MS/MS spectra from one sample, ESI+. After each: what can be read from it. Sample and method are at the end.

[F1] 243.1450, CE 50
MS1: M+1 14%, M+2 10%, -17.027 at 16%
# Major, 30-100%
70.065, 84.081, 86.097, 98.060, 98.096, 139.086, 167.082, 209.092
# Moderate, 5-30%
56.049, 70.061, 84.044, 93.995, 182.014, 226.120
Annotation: Composition C10H19N4O3+; not identified further. Likely class: Carboxylic acids and derivatives. Retention 591 s.
Peak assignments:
167.082 C8H11N2O2+ loss of C2H8N2O
139.086 C7H11N2O+
98.096 C6H12N+
98.060 C5H8NO+
86.097 C5H12N+
84.081 C5H10N+
84.044 C4H6NO+
70.065 C4H8N+
56.049 C3H6N+
Chance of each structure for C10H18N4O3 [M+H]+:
2-amino-N-(2-oxoazepan-3-yl)butanediamide, NC(=O)CC(N)C(=O)NC1CCCCNC1=O 0.20
something else 0.80

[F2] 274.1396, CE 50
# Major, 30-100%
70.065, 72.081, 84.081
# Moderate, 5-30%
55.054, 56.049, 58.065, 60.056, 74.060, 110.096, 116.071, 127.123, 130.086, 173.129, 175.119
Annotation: Likely formula C11H19N3O5 ([M+H]+, ion C11H20N3O5+). Retention 591 s.
Peak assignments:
173.129 C8H17N2O2+
130.086 C6H12NO2+
127.123 C7H15N2+
116.071 C5H10NO2+
110.096 C7H12N+
84.081 C5H10N+
74.060 C3H8NO+
72.081 C4H10N+
70.065 C4H8N+
58.065 C3H8N+
56.049 C3H6N+
55.054 C4H7+

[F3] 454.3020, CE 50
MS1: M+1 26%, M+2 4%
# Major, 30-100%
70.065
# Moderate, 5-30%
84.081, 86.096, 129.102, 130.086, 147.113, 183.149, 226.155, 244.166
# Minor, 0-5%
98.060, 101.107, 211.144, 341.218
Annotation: Likely formula C22H39N5O5 ([M+H]+, ion C22H40N5O5+). Likely class: Polypeptides. Retention 592 s.
Peak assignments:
341.218 C16H29N4O4+
244.166 C11H22N3O3+
226.155 C11H20N3O2+
183.149 C10H19N2O+
147.113 C6H15N2O2+
130.086 C6H12NO2+
129.102 C6H13N2O+
86.096 C5H12N+
84.081 C5H10N+
70.065 C4H8N+
Chance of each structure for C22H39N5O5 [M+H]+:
CCC(C)C(N)C(=O)N1CCCC1C(=O)N1CCCC1C(=O)NC(CCCCN)C(=O)O (in silico) 0.20
something else 0.80

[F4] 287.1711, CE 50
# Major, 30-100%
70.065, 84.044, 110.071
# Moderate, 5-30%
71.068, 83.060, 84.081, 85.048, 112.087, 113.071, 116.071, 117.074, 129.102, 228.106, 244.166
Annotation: Likely formula C12H22N4O4 ([M+H]+, ion C12H23N4O4+). Retention 592 s.
Peak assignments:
244.166 C11H22N3O3+ loss of HNCO
129.102 C6H13N2O+
116.071 C5H10NO2+
113.071 C5H9N2O+
112.087 C5H10N3+
110.071 C5H8N3+
84.081 C5H10N+
84.044 C4H6NO+
83.060 C4H7N2+
70.065 C4H8N+

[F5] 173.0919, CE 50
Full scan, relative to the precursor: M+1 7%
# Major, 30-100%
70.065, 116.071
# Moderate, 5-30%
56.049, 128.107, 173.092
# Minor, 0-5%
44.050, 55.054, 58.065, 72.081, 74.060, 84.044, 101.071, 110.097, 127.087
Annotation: Glycyl-L-proline, NCC(=O)N1CCCC1C(=O)O or a close isomer (C7H12N2O3, [M+H]+). Likely class: Carboxylic acids and derivatives. Retention 592 s.
Peak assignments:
173.092 precursor
116.071 C5H10NO2+ loss of C2H3NO
70.065 C4H8N+
56.049 C3H6N+
Chance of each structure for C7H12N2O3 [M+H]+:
Glycyl-L-proline, NCC(=O)N1CCCC1C(=O)O 0.94
something else 0.06

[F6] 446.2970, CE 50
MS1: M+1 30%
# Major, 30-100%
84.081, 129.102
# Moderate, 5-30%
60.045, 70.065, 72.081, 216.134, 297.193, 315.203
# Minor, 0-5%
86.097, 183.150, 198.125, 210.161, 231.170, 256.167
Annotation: Likely formula C20H39N5O6 ([M+H]+, ion C20H40N5O6+). Retention 592 s.
Peak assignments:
216.134 C9H18N3O3+
129.102 C6H13N2O+
86.097 C5H12N+
84.081 C5H10N+
72.081 C4H10N+
70.065 C4H8N+
60.045 C2H6NO+

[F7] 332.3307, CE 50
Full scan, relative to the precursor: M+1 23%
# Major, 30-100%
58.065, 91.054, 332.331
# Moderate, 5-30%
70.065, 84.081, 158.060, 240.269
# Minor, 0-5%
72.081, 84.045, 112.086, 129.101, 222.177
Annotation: Composition C23H42N+; not identified further. Likely class: Benzene and substituted derivatives. Retention 592 s.
Peak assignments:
332.331 precursor
240.269 C16H34N+ loss of C7H8
91.054 C7H7+
84.081 C5H10N+
70.065 C4H8N+
58.065 C3H8N+

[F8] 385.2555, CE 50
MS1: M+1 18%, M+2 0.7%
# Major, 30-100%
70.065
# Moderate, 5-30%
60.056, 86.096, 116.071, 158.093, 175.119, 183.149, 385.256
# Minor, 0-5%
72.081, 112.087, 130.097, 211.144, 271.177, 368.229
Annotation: Likely formula C17H32N6O4 ([M+H]+, ion C17H33N6O4+). Likely class: Polypeptides. Retention 593 s.
Peak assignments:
385.256 precursor
183.149 C10H19N2O+
175.119 C6H15N4O2+
158.093 C6H12N3O2+
116.071 C5H10NO2+
86.096 C5H12N+
70.065 C4H8N+
Chance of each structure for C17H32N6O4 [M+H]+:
prolylisoleucylarginine, CCC(C)C(NC(=O)C1CCCN1)C(=O)NC(CCCN=C(N)N)C(=O)O 0.34
Pro-Leu-Arg, CC(C)CC(NC(=O)C1CCCN1)C(=O)NC(CCCN=C(N)N)C(=O)O 0.05
something else 0.61

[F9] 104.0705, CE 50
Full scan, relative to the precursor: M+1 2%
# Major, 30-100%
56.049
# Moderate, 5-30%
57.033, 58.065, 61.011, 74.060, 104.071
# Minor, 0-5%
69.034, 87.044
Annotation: Composition C4H10NO2+; not identified further. Retention 593 s.
Peak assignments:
104.071 precursor
74.060 C3H8NO+ loss of CH2O
58.065 C3H8N+ loss of CH2O2
57.033 C3H5O+ loss of CH5NO
56.049 C3H6N+ loss of CH4O2

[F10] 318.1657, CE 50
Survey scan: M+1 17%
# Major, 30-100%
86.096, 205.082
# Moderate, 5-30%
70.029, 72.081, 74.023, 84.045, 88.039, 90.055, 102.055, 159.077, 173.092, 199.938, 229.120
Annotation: Likely formula C13H23N3O6 ([M+H]+, ion C13H24N3O6+). Retention 593 s.
Peak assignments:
205.082 C7H13N2O5+
173.092 C7H13N2O3+
159.077 C6H11N2O3+
102.055 C4H8NO2+
90.055 C3H8NO2+
88.039 C3H6NO2+
86.096 C5H12N+
84.045 C4H6NO+
74.023 C2H4NO2+
72.081 C4H10N+
70.029 C3H4NO+
Chance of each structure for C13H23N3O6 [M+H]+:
Leu-Asp-Ala, CC(C)CC(N)C(=O)NC(CC(=O)O)C(=O)NC(C)C(=O)O 0.15
Ile-Asp-Ala, CCC(C)C(N)C(=O)NC(CC(=O)O)C(=O)NC(C)C(=O)O 0.08
something else 0.77

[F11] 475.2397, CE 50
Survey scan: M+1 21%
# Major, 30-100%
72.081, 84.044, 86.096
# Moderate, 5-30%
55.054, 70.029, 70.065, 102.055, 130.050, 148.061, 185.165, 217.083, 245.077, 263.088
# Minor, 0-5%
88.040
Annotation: Likely formula C20H34N4O9 ([M+H]+, ion C20H35N4O9+). Likely class: Polypeptides. Retention 593 s.
Peak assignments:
263.088 C9H15N2O7+
245.077 C9H13N2O6+
185.165 C10H21N2O+
148.061 C5H10NO4+
130.050 C5H8NO3+
102.055 C4H8NO2+
88.040 C3H6NO2+
86.096 C5H12N+
84.044 C4H6NO+
72.081 C4H10N+
70.065 C4H8N+
70.029 C3H4NO+
55.054 C4H7+

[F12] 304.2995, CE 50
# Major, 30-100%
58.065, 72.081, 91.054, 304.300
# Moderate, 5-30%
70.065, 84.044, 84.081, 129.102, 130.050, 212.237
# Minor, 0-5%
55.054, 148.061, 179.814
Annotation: Benzododecinium, CCCCCCCCCCCC[N+](C)(C)Cc1ccccc1 or a close isomer (C21H38N, [M]+). Retention 593 s.
Peak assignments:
304.300 precursor
212.237 C14H30N+ loss of C7H8
91.054 C7H7+
84.081 C5H10N+
72.081 C4H10N+
70.065 C4H8N+
58.065 C3H8N+
Chance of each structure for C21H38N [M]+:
Benzododecinium, CCCCCCCCCCCC[N+](C)(C)Cc1ccccc1 0.92
something else 0.08

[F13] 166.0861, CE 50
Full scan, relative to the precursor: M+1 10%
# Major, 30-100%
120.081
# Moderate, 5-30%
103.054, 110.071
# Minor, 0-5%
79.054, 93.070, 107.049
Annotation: Level 2: Phenylalanine | C9H11NO2 | [M+H]+ | NC(Cc1ccccc1)C(=O)O. Retention 594 s.
Peak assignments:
120.081 C8H10N+ loss of CH2O2
107.049 C7H7O+ loss of C2H5NO
103.054 C8H7+ loss of CH5NO2
93.070 C7H9+ loss of C2H3NO2
79.054 C6H7+ loss of C3H5NO2

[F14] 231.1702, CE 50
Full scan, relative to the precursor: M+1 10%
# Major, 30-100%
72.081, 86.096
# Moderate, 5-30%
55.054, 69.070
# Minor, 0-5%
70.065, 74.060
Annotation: Likely formula C11H22N2O3 ([M+H]+, ion C11H23N2O3+). Likely class: Carboxylic acids and derivatives. Retention 594 s.
Peak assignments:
86.096 C5H12N+
72.081 C4H10N+
69.070 C5H9+
55.054 C4H7+

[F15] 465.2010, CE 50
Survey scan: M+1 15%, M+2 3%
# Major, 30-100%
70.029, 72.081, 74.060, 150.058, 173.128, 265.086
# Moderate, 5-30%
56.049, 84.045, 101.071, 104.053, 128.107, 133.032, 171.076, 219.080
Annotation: Likely formula C18H32N4O8S ([M+H]+, ion C18H33N4O8S+). Likely class: Carboxylic acids and derivatives. Retention 594 s.
Peak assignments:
265.086 C9H17N2O5S+
173.128 C8H17N2O2+
171.076 C7H11N2O3+
150.058 C5H12NO2S+
133.032 C5H9O2S+
128.107 C7H14NO+
104.053 C4H10NS+
101.071 C4H9N2O+
84.045 C4H6NO+
74.060 C3H8NO+
72.081 C4H10N+
70.029 C3H4NO+
56.049 C3H6N+
Chance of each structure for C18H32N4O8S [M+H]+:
CSCCC(NC(=O)C(CC(=O)O)NC(=O)C(NC(=O)C(N)C(C)O)C(C)C)C(=O)O (in silico) 0.06
CSCCC(NC(=O)CC(NC(=O)C(NC(=O)C(N)C(C)O)C(C)C)C(=O)O)C(=O)O (in silico) 0.05
something else 0.89

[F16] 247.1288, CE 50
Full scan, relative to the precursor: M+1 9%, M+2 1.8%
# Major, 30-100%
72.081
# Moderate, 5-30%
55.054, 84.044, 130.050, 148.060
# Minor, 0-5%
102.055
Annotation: [M+H]+ of Val-Glu (C10H18N2O5); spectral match. CC(C)C(N)C(=O)NC(CCC(=O)O)C(=O)O. (Carboxylic acids and derivatives). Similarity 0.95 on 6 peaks. Retention 594 s.
Peak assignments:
148.060 C5H10NO4+ loss of C5H9NO
130.050 C5H8NO3+
102.055 C4H8NO2+
84.044 C4H6NO+
72.081 C4H10N+ valine immonium
55.054 C4H7+

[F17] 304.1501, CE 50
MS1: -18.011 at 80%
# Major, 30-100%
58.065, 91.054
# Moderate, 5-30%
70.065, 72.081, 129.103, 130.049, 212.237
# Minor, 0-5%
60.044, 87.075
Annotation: Likely formula C12H21N3O6 ([M+H]+, ion C12H22N3O6+). Retention 594 s.
Peak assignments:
130.049 C5H8NO3+
129.103 C6H13N2O+
91.054 C7H7+
72.081 C4H10N+
70.065 C4H8N+
60.044 C2H6NO+
58.065 C3H8N+

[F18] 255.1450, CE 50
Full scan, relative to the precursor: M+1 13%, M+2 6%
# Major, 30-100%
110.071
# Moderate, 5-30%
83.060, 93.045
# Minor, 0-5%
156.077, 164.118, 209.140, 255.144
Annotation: Level 3: C11H18N4O3 | [M+H]+ | histidyl-dl-valine or isomer | CC(C)C(NC(=O)C(N)Cc1cnc[nH]1)C(=O)O. Retention 594 s.
Peak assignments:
255.144 precursor
209.140 C10H17N4O+ loss of CH2O2
164.118 C9H14N3+ loss of C2H5NO3
156.077 C6H10N3O2+ loss of C5H9NO
110.071 C5H8N3+
93.045 C5H5N2+
83.060 C4H7N2+

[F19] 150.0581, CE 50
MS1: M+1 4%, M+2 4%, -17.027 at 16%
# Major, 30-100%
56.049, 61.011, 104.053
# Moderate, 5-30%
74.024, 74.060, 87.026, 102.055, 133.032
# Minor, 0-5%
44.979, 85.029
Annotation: Putatively Methionine (C5H11NO2S, [M+H]+): CSCCC(N)C(=O)O. (Organic acids and derivatives / Carboxylic acids and derivatives). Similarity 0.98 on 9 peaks. May be an in-source fragment of F15. Retention 595 s.
Peak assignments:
133.032 C5H9O2S+ loss of NH3
104.053 C4H10NS+ loss of CH2O2
102.055 C4H8NO2+ loss of CH4S
87.026 C4H7S+ loss of CH5NO2
85.029 C4H5O2+ loss of CH7NS
74.060 C3H8NO+ loss of C2H4OS
74.024 C2H4NO2+ loss of C3H8S
61.011 C2H5S+ loss of C3H7NO2
56.049 C3H6N+ loss of C2H6O2S

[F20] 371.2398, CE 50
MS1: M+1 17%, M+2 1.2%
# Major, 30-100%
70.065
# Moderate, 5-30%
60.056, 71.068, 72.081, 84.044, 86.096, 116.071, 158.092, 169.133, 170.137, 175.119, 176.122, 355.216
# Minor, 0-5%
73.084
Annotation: Likely formula C16H30N6O4 ([M+H]+, ion C16H31N6O4+). Retention 595 s.
Peak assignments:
175.119 C6H15N4O2+
169.133 C9H17N2O+
158.092 C6H12N3O2+
116.071 C5H10NO2+
86.096 C5H12N+
84.044 C4H6NO+
72.081 C4H10N+
70.065 C4H8N+

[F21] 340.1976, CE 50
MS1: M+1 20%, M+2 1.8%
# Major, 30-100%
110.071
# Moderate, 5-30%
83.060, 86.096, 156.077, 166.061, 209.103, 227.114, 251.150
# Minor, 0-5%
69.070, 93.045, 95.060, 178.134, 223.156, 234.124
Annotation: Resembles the [M+H]+ spectrum of Histidinyl-Isoleucine (CCC(C)C(NC(=O)C(N)Cc1c[nH]cn1)C(=O)O, m/z 269.1608); the precursor differs by +C3H5NO. Ion C15H26N5O4+, neutral C15H25N5O4. Reads as an alanine-size residue added. The link is tentative. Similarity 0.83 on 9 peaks. Retention 595 s.
Peak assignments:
251.150 C12H19N4O2+ loss of C3H7NO2
227.114 C9H15N4O3+
223.156 C11H19N4O+
209.103 C9H13N4O2+
178.134 C10H16N3+
166.061 C7H8N3O2+
156.077 C6H10N3O2+
110.071 C5H8N3+
95.060 C5H7N2+
93.045 C5H5N2+
86.096 C5H12N+
83.060 C4H7N2+

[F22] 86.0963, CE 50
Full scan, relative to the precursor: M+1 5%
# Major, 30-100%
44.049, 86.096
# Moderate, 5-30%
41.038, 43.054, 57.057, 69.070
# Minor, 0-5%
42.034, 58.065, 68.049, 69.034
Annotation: Composition C5H12N+; not identified further. May be an in-source fragment. Retention 595 s.
Peak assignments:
86.096 precursor
69.070 C5H9+ loss of NH3
44.049 C2H6N+ loss of C3H6
43.054 C3H7+ loss of C2H5N
42.034 C2H4N+ loss of C3H8
41.038 C3H5+ loss of C2H7N

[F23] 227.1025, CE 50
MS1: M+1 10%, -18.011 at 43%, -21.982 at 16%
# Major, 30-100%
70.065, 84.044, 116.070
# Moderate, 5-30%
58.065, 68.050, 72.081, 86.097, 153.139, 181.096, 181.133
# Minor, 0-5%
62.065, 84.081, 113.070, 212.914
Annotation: Formula C10H14N2O4, ion [M+H]+. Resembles PyroGlu-Pro (O=C1CCC(C(=O)N2CCCC2C(=O)O)N1) but not peak for peak; possibly an isomer. Belongs to Organic acids and derivatives > Carboxylic acids and derivatives. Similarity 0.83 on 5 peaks. Retention 596 s.
Peak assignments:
181.096 C9H13N2O2+ loss of CH2O2
116.070 C5H10NO2+
84.081 C5H10N+
84.044 C4H6NO+
70.065 C4H8N+

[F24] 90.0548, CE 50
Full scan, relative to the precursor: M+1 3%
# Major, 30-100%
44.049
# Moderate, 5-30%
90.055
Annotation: Composition C3H8NO2+; not identified further. Likely class: Carboxylic acids and derivatives. May be an in-source fragment. Retention 596 s.
Peak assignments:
90.055 precursor
44.049 C2H6N+ loss of CH2O2

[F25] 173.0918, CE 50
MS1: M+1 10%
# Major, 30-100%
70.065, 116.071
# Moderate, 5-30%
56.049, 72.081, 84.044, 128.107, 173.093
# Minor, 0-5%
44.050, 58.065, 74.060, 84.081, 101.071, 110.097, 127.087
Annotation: Glycyl-L-proline, NCC(=O)N1CCCC1C(=O)O or a close isomer (C7H12N2O3, [M+H]+). Likely class: Carboxylic acids and derivatives. Retention 596 s.
Peak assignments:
173.093 precursor
116.071 C5H10NO2+ loss of C2H3NO
84.044 C4H6NO+ loss of C3H7NO2
72.081 C4H10N+
70.065 C4H8N+
56.049 C3H6N+
Chance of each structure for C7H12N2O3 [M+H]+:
Glycyl-L-proline, NCC(=O)N1CCCC1C(=O)O 0.94
something else 0.06

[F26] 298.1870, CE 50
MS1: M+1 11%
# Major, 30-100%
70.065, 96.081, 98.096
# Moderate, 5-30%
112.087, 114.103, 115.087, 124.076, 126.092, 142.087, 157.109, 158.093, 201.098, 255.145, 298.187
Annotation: Composition C13H24N5O3+; not identified further. Retention 596 s.
Peak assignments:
298.187 precursor
255.145 C11H19N4O3+ loss of C2H5N
201.098 C7H13N4O3+ loss of C6H11N
158.093 C6H12N3O2+
157.109 C6H13N4O+
142.087 C7H12NO2+
126.092 C7H12NO+
124.076 C7H10NO+
115.087 C5H11N2O+
114.103 C5H12N3+
112.087 C5H10N3+
98.096 C6H12N+
96.081 C6H10N+
70.065 C4H8N+

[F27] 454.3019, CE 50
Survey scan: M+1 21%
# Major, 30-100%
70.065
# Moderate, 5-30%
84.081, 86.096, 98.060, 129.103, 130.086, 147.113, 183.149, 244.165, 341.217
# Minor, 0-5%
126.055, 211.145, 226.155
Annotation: Likely formula C22H39N5O5 ([M+H]+, ion C22H40N5O5+). Likely class: Polypeptides. Retention 596 s.
Peak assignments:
341.217 C16H29N4O4+
244.165 C11H22N3O3+
183.149 C10H19N2O+
147.113 C6H15N2O2+
130.086 C6H12NO2+
129.103 C6H13N2O+
98.060 C5H8NO+
86.096 C5H12N+
84.081 C5H10N+
70.065 C4H8N+
Chance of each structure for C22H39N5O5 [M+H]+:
CCC(C)C(N)C(=O)N1CCCC1C(=O)N1CCCC1C(=O)NC(CCCCN)C(=O)O (in silico) 0.20
something else 0.80

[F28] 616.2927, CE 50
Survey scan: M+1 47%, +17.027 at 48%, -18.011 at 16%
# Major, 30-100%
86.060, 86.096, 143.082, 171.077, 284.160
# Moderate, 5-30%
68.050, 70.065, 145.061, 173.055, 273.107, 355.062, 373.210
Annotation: Likely formula C25H41N7O11 ([M+H]+, ion C25H42N7O11+). Likely class: Carboxylic acids and derivatives. Retention 597 s.
Peak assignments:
355.062 C11H11N6O8+
284.160 C13H22N3O4+
273.107 C11H17N2O6+
173.055 C6H9N2O4+
171.077 C7H11N2O3+
145.061 C5H9N2O3+
143.082 C6H11N2O2+
86.096 C5H12N+
86.060 C4H8NO+
70.065 C4H8N+
68.050 C4H6N+

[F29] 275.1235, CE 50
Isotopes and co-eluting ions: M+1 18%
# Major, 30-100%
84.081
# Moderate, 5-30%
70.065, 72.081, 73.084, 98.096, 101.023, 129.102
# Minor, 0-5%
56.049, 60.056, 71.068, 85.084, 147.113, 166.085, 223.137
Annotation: Likely formula C11H18N2O6 ([M+H]+, ion C11H19N2O6+). Likely class: Carboxylic acids and derivatives. Retention 597 s.
Peak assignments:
129.102 C6H13N2O+
101.023 C4H5O3+
98.096 C6H12N+
84.081 C5H10N+
72.081 C4H10N+
70.065 C4H8N+
56.049 C3H6N+
Chance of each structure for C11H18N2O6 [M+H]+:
NCCCCC(NC(=O)CCC(=O)C(=O)O)C(=O)O (in silico) 0.14
NCCCCC(NC(=O)C(=O)CCC(=O)O)C(=O)O (in silico) 0.06
something else 0.80

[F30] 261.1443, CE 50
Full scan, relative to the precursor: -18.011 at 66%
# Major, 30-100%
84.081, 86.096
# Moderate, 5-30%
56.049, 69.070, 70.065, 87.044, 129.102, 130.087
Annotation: Composition C11H21N2O5+; not identified further. Likely class: Carboxylic acids and derivatives. Retention 597 s.
Peak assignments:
130.087 C6H12NO2+
129.102 C6H13N2O+
87.044 C4H7O2+
86.096 C5H12N+
84.081 C5H10N+
70.065 C4H8N+
69.070 C5H9+
56.049 C3H6N+

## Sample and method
Organism: Escherichia coli
Mass spectrometer: Thermo Orbitrap Exploris 240
Dose: 4x MIC
Strain: clinical isolate
Material: culture supernatant
Time: 2 h
Study: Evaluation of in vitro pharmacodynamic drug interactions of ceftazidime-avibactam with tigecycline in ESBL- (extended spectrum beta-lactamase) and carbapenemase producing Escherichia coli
